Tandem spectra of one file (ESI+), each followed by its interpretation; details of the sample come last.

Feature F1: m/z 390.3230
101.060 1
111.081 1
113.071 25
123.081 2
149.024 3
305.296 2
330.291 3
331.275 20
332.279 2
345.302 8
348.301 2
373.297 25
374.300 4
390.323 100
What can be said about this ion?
Tentative composition C22H40N5O+. (p = 0.77). Elutes at 6.5 min.

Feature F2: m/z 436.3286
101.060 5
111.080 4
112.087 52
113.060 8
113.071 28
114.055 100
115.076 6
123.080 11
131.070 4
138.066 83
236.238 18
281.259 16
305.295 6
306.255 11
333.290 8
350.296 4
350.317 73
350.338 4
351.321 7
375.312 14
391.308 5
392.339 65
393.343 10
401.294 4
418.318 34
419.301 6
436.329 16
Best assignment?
Tentative composition C23H42N5O3+. (p = 0.79). Elutes at 6.5 min.
Candidates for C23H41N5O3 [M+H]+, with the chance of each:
NC(N)=NCC(=CC(=O)O)C(CCCCCCCCCCCCCO)NC1=NC=CC1 0.23
other 0.77

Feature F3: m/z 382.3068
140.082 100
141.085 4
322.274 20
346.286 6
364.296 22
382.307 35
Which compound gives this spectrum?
Composition C21H40N3O3+; not identified further. (p = 0.99). Elutes at 6.6 min.

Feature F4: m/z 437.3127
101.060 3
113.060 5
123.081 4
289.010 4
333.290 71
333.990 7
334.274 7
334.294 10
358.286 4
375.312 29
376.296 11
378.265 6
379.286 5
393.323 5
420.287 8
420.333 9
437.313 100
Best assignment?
Tentative composition C23H41N4O4+. (p = 0.79). Elutes at 6.8 min.

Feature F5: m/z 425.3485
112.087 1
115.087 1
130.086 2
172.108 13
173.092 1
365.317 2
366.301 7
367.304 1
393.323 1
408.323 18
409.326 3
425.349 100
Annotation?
Ion C23H45N4O3+, likely [M+H]+ of C23H44N4O3; structure open. Class: Carboxylic acids and derivatives. (p = 0.88). Elutes at 6.9 min.

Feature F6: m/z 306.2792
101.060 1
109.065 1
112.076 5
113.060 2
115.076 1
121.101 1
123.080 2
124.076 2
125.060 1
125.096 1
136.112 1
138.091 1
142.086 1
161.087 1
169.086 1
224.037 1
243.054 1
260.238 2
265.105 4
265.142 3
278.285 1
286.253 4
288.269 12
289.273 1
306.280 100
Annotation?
Composition C20H36NO+; not identified further. May be an in-source fragment. (p = 0.98). Elutes at 6.9 min.

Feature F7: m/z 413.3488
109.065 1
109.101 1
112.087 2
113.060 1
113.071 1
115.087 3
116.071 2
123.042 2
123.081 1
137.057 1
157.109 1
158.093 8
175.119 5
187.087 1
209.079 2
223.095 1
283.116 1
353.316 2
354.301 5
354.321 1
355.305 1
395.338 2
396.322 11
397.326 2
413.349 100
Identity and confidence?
Ion C22H45N4O3+, likely [M+H]+ of C22H44N4O3; structure open. Class: Carboxylic acids and derivatives. (p = 0.99). Elutes at 6.9 min.
Candidates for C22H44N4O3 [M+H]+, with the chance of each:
C16:0 N-Acyl Arginine, CCCCCCCCCCCCCCCC(=O)NC(CCCN=C(N)N)C(=O)O 0.16
other 0.84

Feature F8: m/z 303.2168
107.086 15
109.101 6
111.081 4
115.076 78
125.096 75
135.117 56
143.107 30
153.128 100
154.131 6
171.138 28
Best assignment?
Ion C16H31O5+, likely [M+H]+ of C16H30O5; structure open. (p = 0.99). Elutes at 7.0 min.
Candidates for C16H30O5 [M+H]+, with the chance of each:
3-(3-hydroxydecanoyloxy)hexanoic acid, CCCCCCCC(O)CC(=O)OC(CCC)CC(=O)O 0.13
3-(3-hydroxyhexanoyloxy)decanoic acid, CCCCCCCC(CC(=O)O)OC(=O)CC(O)CCC 0.05
other 0.82

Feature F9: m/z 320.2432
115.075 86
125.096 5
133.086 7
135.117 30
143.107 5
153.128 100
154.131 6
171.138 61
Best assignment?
Ion C16H34NO5+, likely [M+NH4]+ of C16H30O5; structure open. (p = 0.98). Elutes at 7.0 min.
Candidates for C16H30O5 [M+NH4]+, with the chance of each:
3-(3-hydroxydecanoyloxy)hexanoic acid, CCCCCCCC(O)CC(=O)OC(CCC)CC(=O)O 0.18
3-(3-hydroxyhexanoyloxy)decanoic acid, CCCCCCCC(CC(=O)O)OC(=O)CC(O)CCC 0.10
CC(CCCCCCCC(=O)O)OC1CCC(O)C(C)O1 (in silico) 0.03
other 0.69

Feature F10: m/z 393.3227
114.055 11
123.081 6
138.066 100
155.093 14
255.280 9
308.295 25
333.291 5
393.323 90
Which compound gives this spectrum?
Composition C22H41N4O2+; not identified further. (p = 0.97). Elutes at 7.2 min.

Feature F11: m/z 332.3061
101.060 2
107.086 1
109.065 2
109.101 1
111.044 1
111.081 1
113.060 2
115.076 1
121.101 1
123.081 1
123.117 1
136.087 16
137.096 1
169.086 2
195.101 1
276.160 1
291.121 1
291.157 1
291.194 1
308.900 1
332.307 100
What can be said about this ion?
Composition C21H38N3+; not identified further. Another ion of the same compound would help confirm this. (p = 0.97). Elutes at 7.2 min.

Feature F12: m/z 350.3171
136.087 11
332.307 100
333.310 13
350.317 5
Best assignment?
Ion C21H40N3O+, likely [M+H]+ of C21H39N3O; structure open. (p = 0.96). Elutes at 7.2 min.

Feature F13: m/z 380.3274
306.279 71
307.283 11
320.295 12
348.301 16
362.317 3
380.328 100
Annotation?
Ion C22H42N3O2+, likely [M+H]+ of C22H41N3O2; structure open. (p = 0.76). Elutes at 7.3 min.

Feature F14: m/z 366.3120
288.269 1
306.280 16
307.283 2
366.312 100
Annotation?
Ion C21H40N3O2+, likely [M+H]+ of C21H39N3O2; structure open. (p = 0.87). Elutes at 7.3 min.
Candidates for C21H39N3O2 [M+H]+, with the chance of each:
C=C(CCC(C)C)C1CCC(C)(O)C2CCC(O)(CCNC(=N)N)C2C1 (in silico) 0.08
2-[2-(carbamoylamino)ethenyl]octadec-9-enamide, CCCCCCCCC=CCCCCCCC(C=CNC(N)=O)C(N)=O 0.03
other 0.89

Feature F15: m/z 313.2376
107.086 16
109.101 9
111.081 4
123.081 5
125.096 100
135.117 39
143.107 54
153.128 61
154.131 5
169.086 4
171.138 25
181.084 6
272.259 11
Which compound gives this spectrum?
Ion C18H33O4+, likely [M+H]+ of C18H32O4; structure open. (p = 0.70). Elutes at 7.5 min.

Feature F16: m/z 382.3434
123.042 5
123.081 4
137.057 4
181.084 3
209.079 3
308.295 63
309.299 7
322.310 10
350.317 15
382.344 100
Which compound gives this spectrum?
Ion C22H44N3O2+, likely [M+H]+ of C22H43N3O2; structure open. (p = 0.94). Elutes at 7.6 min.

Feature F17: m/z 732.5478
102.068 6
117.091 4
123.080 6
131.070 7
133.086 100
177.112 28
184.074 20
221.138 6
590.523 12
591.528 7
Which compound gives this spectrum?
Composition C36H78NO13+; not identified further. Class: Organooxygen compounds. (p = 0.99). Elutes at 7.7 min.

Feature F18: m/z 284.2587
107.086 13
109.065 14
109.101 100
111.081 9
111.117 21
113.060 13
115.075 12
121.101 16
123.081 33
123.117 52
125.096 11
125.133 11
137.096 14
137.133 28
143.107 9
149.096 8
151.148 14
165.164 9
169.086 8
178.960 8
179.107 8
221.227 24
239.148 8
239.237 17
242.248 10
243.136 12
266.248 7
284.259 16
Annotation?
Composition C17H34NO2+; not identified further. (p = 0.94). Elutes at 7.7 min.

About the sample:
Source: Pseudomonas sp. GV101
Acquired on: Q Exactive
Run details: method: C18 reverse phase, positive mode, Q Exactive; medium: R2A; strain: Pseudomonas sp. GV101; material: culture supernatant; extract: methanol-water (1:1)
Dataset: Populus trees 153 microbial isolates
